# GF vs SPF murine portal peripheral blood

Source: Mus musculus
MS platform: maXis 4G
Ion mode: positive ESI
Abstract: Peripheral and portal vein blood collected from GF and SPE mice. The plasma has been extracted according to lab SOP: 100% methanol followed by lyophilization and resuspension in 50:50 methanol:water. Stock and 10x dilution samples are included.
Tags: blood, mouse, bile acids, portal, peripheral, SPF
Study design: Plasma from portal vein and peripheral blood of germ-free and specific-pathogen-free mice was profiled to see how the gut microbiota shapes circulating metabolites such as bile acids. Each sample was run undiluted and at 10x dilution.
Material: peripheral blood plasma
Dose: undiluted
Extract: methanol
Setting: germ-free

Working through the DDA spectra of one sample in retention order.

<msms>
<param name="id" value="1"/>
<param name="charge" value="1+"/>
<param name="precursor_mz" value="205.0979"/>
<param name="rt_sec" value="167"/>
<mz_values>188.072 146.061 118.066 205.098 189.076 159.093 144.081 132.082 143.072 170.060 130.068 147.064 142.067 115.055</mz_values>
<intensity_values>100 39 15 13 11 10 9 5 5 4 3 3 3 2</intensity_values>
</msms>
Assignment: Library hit: Tryptophan; C11H12N2O2; [M+H]+; NC(Cc1c[nH]c2ccccc12)C(=O)O. The spectrum does not separate it from O=C(O)CNCc1c[nH]c2ccccc12.

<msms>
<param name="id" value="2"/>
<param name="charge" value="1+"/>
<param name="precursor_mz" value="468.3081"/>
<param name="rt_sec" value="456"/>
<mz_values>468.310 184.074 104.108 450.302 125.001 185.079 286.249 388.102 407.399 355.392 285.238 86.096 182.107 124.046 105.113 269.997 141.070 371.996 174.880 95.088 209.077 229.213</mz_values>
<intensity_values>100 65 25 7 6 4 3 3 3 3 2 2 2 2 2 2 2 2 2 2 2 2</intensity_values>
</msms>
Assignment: Lipid: LPC 14:0 (C22H46NO7P, [M+H]+).

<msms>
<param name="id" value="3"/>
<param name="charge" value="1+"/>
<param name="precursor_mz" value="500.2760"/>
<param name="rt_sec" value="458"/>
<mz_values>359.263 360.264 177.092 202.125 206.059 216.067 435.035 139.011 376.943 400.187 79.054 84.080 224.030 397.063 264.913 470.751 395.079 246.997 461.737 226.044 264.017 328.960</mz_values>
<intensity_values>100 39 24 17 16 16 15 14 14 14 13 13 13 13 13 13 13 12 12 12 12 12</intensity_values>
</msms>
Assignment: LPE 20:5, C25H42NO7P, [M+H]+; lysophosphatidylethanolamine by its class-specific fragments. The chain is known only by its carbons and double bonds.

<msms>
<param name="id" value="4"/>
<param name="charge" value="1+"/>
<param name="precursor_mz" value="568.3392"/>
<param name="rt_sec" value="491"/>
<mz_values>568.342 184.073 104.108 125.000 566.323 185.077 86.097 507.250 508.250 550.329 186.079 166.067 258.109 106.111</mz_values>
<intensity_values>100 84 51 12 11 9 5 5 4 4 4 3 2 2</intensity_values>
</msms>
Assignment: [M+H]+ of LPC 22:6, C30H50NO7P (rule-based lipid annotation).

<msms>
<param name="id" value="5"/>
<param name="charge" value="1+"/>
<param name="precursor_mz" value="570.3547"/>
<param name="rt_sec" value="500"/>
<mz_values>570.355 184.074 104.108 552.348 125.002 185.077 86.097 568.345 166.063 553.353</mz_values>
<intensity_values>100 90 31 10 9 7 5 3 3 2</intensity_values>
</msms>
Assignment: Level 3: LPC 22:5 | C30H52NO7P | [M+H]+.

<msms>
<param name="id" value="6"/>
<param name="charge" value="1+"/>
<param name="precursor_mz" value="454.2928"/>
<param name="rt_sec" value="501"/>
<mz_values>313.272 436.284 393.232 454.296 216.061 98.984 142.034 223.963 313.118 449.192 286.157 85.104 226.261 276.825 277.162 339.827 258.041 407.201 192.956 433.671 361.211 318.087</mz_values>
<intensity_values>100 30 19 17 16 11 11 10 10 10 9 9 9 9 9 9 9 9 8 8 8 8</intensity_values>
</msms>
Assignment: lysophosphatidylethanolamine; LPE 16:0; C21H44NO7P; [M+H]+.

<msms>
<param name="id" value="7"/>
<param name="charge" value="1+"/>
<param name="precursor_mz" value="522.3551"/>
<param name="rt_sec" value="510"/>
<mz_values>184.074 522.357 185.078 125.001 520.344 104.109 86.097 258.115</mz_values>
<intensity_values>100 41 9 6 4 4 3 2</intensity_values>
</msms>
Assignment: Fragments are those of a lysophosphatidylcholine. Mass fits LPC 18:1, C26H52NO7P, as [M+H]+. The chain is known only by its carbons and double bonds.

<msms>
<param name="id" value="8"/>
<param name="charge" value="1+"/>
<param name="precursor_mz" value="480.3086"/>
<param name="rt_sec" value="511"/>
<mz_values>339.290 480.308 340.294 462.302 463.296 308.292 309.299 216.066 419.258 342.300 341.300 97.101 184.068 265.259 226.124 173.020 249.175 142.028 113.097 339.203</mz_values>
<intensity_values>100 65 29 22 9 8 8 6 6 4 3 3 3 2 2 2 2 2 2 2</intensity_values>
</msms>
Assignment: Fragments are those of a lysophosphatidylethanolamine. Mass fits LPE 18:1, C23H46NO7P, as [M+H]+.

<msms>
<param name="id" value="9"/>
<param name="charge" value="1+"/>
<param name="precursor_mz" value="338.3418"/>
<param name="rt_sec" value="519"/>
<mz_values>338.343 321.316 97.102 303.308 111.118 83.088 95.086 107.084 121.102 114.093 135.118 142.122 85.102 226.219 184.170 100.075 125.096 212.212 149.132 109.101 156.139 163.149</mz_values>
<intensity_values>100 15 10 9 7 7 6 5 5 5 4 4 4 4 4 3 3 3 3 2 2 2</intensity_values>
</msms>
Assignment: Likely formula C22H43NO ([M+H]+, ion C22H44NO+). Class: Fatty Acyls.

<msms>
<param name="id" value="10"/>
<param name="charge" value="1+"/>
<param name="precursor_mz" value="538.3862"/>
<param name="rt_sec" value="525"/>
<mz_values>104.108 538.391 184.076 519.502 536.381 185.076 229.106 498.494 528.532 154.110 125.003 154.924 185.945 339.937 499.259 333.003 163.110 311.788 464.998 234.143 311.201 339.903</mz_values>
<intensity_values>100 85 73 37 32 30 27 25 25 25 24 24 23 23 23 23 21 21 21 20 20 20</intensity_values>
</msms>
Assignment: LPC 19:0, C27H56NO7P, [M+H]+; lysophosphatidylcholine by its class-specific fragments.

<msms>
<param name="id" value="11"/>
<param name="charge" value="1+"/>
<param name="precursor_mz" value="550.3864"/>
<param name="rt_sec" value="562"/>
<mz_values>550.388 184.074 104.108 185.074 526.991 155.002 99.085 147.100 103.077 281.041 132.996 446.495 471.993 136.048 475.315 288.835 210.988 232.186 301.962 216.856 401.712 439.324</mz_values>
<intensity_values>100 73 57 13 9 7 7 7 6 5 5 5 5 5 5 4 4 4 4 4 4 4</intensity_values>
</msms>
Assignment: [M+H]+ of LPC 20:1, C28H56NO7P (rule-based lipid annotation).

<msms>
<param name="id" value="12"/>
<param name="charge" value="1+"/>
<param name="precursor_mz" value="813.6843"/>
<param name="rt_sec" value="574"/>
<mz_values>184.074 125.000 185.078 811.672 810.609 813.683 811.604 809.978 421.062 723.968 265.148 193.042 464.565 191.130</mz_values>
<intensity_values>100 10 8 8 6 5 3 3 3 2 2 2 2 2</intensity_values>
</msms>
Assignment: SM 42:2;O2, C47H93N2O6P, [M+H]+; sphingomyelin by its class-specific fragments.

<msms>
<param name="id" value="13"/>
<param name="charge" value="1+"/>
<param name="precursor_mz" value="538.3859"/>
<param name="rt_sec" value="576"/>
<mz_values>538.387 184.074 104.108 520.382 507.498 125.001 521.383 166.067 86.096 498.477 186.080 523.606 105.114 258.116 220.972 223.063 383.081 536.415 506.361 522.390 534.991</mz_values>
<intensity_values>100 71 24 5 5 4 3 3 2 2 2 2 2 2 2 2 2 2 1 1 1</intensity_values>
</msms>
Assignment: LPC 19:0, C27H56NO7P, [M+H]+; lysophosphatidylcholine by its class-specific fragments.

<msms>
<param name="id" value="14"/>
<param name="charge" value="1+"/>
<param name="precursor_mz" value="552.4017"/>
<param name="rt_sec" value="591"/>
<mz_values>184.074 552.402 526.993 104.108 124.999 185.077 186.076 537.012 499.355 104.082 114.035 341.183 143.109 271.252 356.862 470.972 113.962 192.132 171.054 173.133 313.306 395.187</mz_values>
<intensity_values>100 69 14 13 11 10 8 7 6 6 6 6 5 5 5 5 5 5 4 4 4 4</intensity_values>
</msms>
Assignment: LPC 20:0, C28H58NO7P, [M+H]+; lysophosphatidylcholine by its class-specific fragments.

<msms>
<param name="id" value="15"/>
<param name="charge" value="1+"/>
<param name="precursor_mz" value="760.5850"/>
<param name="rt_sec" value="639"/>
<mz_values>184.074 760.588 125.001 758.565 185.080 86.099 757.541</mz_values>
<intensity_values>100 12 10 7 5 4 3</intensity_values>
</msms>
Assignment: Fragments are those of a phosphatidylcholine. Mass fits PC 34:1, C42H82NO8P, as [M+H]+. Only the total of carbons and double bonds is known.

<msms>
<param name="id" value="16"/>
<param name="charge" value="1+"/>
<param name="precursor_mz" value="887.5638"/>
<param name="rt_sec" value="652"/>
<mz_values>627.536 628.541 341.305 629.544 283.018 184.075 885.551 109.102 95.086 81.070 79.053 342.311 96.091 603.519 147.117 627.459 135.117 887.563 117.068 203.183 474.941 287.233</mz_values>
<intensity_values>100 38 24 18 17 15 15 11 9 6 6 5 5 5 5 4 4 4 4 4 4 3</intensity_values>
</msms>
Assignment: Likely formula C47H83O13P ([M+H]+, ion C47H84O13P+). Class: Glycerophospholipids.

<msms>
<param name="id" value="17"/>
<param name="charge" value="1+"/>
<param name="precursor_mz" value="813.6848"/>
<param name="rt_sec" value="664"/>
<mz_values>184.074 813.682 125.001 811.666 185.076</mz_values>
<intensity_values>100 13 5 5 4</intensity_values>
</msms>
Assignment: SM 42:2;O2, C47H93N2O6P, [M+H]+; sphingomyelin by its class-specific fragments.

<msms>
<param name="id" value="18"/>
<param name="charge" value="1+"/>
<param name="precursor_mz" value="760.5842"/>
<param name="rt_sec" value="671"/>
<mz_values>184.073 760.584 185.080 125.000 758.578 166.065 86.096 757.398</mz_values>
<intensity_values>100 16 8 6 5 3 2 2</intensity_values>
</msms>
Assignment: Level 3: PC 34:1 | C42H82NO8P | [M+H]+. Only the total of carbons and double bonds is known.

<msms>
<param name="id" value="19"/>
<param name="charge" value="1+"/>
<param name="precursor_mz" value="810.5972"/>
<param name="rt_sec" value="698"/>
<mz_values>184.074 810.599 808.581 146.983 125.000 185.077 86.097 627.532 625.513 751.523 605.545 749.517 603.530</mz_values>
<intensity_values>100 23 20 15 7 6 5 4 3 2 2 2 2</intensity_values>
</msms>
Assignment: Likely formula C46H84NO8P ([M+H]+, ion C46H85NO8P+). Class: Glycerophospholipids.

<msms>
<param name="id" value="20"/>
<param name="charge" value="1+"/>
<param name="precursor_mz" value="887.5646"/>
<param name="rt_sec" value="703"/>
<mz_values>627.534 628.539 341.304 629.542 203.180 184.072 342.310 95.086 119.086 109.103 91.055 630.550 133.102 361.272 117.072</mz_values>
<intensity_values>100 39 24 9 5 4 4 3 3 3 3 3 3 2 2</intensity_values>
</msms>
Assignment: Likely formula C47H83O13P ([M+H]+, ion C47H84O13P+). Class: Glycerophospholipids.

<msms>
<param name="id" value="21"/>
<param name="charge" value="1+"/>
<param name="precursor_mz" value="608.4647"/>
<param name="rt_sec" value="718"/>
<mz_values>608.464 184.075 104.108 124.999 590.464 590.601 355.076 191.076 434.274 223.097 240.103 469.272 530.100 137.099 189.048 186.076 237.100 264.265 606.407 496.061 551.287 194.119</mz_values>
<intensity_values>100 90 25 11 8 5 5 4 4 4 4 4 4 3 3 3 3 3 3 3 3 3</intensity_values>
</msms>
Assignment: Fragments are those of a lysophosphatidylcholine. Mass fits LPC 24:0, C32H66NO7P, as [M+H]+.

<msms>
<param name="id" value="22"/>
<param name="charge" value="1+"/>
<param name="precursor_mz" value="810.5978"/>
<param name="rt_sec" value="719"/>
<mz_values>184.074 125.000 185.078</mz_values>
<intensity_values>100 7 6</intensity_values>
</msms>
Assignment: Lipid: PC 38:4 (C46H84NO8P, [M+H]+).

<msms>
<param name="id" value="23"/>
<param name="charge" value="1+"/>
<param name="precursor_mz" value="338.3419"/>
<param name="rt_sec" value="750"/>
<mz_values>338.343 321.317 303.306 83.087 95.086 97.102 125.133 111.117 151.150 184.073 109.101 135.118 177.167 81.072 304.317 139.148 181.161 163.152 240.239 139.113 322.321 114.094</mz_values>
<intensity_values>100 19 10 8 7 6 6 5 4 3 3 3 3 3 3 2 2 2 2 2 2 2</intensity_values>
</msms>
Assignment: Likely formula C22H43NO ([M+H]+, ion C22H44NO+). Class: Fatty Acyls.

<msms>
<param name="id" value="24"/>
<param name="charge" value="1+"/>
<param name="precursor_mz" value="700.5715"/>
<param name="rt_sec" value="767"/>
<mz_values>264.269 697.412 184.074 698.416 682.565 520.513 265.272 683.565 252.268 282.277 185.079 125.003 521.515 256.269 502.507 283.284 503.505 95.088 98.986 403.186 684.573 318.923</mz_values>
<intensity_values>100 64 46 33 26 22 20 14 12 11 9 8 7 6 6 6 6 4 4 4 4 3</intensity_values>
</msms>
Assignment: Lipid: HexCer 18:1;O2/16:0 (C40H77NO8, [M+H]+).

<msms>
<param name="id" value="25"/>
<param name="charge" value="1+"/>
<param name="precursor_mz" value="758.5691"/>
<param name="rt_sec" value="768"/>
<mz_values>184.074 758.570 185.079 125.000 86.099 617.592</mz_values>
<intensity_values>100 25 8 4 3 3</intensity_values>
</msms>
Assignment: [M+H]+ of PC 34:2, C42H80NO8P (rule-based lipid annotation).

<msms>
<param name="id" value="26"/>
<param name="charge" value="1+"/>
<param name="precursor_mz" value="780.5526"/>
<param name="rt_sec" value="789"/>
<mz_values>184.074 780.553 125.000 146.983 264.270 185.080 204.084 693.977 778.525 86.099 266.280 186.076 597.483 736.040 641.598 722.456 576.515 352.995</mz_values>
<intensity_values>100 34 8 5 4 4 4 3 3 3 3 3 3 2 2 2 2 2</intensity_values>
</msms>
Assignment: Likely formula C44H78NO8P ([M+H]+, ion C44H79NO8P+). Class: Glycerophospholipids.
